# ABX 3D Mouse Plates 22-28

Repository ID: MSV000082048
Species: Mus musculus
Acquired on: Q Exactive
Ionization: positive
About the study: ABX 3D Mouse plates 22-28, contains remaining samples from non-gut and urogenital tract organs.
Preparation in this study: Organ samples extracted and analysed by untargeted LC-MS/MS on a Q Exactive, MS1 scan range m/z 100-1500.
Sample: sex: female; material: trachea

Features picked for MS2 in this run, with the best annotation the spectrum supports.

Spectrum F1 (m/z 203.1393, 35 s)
(86.096 100%) <C5H12N+>; (132.102 90%) <C6H14NO2+>; (129.139 67%) <C7H17N2+>; (85.029 54%) <C4H5O2+>; (112.112 52%) <C7H14N+>; (84.960 13%); (98.024 12%) <C4H4NO2+>; (157.133 10%) <C8H17N2O+>; (145.050 8%); (142.086 8%) <C7H12NO2+>; (178.012 7%); (184.097 7%); (88.931 7%); (87.971 6%); (57.937 5%)
Assignment: Ion formula C9H19N2O3+; adduct and structure open.
Structure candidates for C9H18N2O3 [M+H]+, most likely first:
  Ala-Leu, CC(C)CC(NC(=O)C(C)N)C(=O)O, p=0.21
  Ala-Ile, CCC(C)C(NC(=O)C(C)N)C(=O)O, p=0.04
  none of these, p=0.75

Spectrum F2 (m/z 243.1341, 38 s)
(86.097 100%) <C5H12N+>; (84.045 82%) <C4H6NO+>; (132.102 70%) <C6H14NO2+>; (197.128 44%) <C10H17N2O2+>; (243.134 13%) <precursor>; (141.067 5%) <C6H9N2O2+>; (156.077 4%); (110.938 3%); (196.018 3%); (72.878 3%); (51.060 3%)
Assignment: Ion formula C11H19N2O4+; adduct and structure open. Class: Carboxylic acids and derivatives.

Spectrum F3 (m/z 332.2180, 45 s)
(86.097 100%) <C5H12N+>; (72.081 69%) <C4H10N+>; (185.164 66%) <C10H21N2O+>; (213.159 24%) <C11H21N2O2+>; (147.961 8%); (120.065 7%) <C4H10NO3+>; (87.100 5%); (51.996 4%)
Assignment: Ion C15H30N3O5+, likely [M+H]+ of C15H29N3O5; structure open.
Structure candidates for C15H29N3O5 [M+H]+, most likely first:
  Leu-Val-Thr, CC(C)CC(N)C(=O)NC(C(=O)NC(C(=O)O)C(C)O)C(C)C, p=0.09
  Ile-Val-Thr, CCC(C)C(N)C(=O)NC(C(=O)NC(C(=O)O)C(C)O)C(C)C, p=0.03
  none of these, p=0.88

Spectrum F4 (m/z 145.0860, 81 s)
(71.049 100%) <C4H7O+>; (122.019 92%); (57.034 63%) <C3H5O+>; (89.060 50%) <C4H9O2+>; (145.086 49%) <precursor>; (104.009 6%); (121.966 5%); (97.008 5%); (84.960 4%)
Assignment: Ion formula C7H13O3+; adduct and structure open.
Structure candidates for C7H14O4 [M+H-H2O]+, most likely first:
  1-butyrylglycerol, CCCC(=O)OCC(O)CO, p=0.46
  3,3-dihydroxypropyl butanoate, CCCC(=O)OCCC(O)O, p=0.04
  2,3-dihydroxypropyl 2-methylpropanoate, CC(C)C(=O)OCC(O)CO, p=0.03
  none of these, p=0.47

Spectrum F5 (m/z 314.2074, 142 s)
(72.081 100%) <C4H10N+>; (197.129 36%) <C10H17N2O2+>; (243.134 32%) <C11H19N2O4+>; (314.207 17%) <precursor>; (86.097 14%) <C5H12N+>; (141.139 11%) <C8H17N2+>; (58.066 10%) <C3H8N+>; (169.133 9%) <C9H17N2O+>; (112.113 9%) <C7H14N+>; (158.118 8%) <C8H16NO2+>; (86.060 7%) <C4H8NO+>; (55.055 5%) <C4H7+>; (183.113 4%) <C9H15N2O2+>; (124.112 2%); (249.221 2%)
Assignment: Ion formula C15H28N3O4+; adduct and structure open.

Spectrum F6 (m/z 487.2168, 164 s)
(487.216 100%) <precursor>; (86.097 29%) <C5H12N+>; (70.066 12%) <C4H8N+>; (400.184 9%) <C19H27N3NaO5+>; (129.102 9%) <C6H13N2O+>; (84.081 6%) <C5H10N+>; (147.848 6%)
Assignment: Ion C22H32N4NaO7+, likely [M+Na]+ of C22H32N4O7; structure open. Another ion of the same compound would help confirm this.

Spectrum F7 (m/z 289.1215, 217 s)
(86.096 100%) <C5H12N+>; (114.037 77%) <C5H8NS+>; (243.116 75%) <C11H19N2O2S+>; (130.032 49%) <C5H8NOS+>; (84.045 46%) <C4H6NO+>; (132.102 45%) <C6H14NO2+>; (289.121 32%) <precursor>; (112.022 10%) <C5H6NS+>; (90.977 9%); (271.112 8%) <C12H19N2O3S+>; (172.080 6%); (84.960 5%); (198.825 4%); (231.901 4%); (104.032 4%)
Assignment: Ion C12H21N2O4S+, likely [M+H]+ of C12H20N2O4S; structure open.

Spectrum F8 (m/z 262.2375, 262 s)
(262.238 100%) <precursor>; (214.216 36%) <C13H28NO+>; (122.081 10%) <C4H12NO3+>; (74.060 8%) <C3H8NO+>; (88.076 6%) <C4H10NO+>; (56.050 6%) <C3H6N+>; (58.066 3%) <C3H8N+>; (57.070 3%) <C4H9+>; (118.087 3%) <C5H12NO2+>; (52.900 1%)
Assignment: Ion formula C14H32NO3+; adduct and structure open.

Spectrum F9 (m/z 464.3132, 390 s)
(292.299 100%) <C20H38N+>; (310.310 70%) <C20H40NO+>; (464.313 30%) <precursor>; (446.304 24%) <C23H45NO5P+>; (84.081 9%) <C5H10N+>; (69.070 7%) <C5H9+>; (95.086 7%) <C7H11+>; (311.315 7%); (81.070 6%) <C6H9+>; (293.301 5%); (109.101 5%) <C8H13+>; (119.919 4%); (67.055 4%) <C5H7+>; (242.164 4%); (155.011 4%); (59.964 4%); (85.877 4%)
Assignment: [M+H]+ of LPE O-18:2, C23H46NO6P.
